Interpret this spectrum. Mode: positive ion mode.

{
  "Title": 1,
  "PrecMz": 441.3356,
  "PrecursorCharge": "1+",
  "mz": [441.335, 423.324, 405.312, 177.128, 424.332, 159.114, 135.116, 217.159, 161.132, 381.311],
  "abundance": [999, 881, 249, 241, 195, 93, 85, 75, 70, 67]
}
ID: Ion C29H45O3+, likely [M+H]+ of C29H44O3; structure open. Elutes at 401 s.
Peaks:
  135.116 = C10H15+
  177.128 = C12H17O+
  217.159 = C15H21O+
  381.311 = C27H41O+
  405.312 = C29H41O+
  423.324 = C29H43O2+
  441.335 = C29H45O3+ precursor

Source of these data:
Species: Euphorbia platyclada
Instrument: Maxis II q-TOF
Preparation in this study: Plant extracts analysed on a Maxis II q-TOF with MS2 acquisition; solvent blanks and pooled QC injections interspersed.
Study: Various plant parts
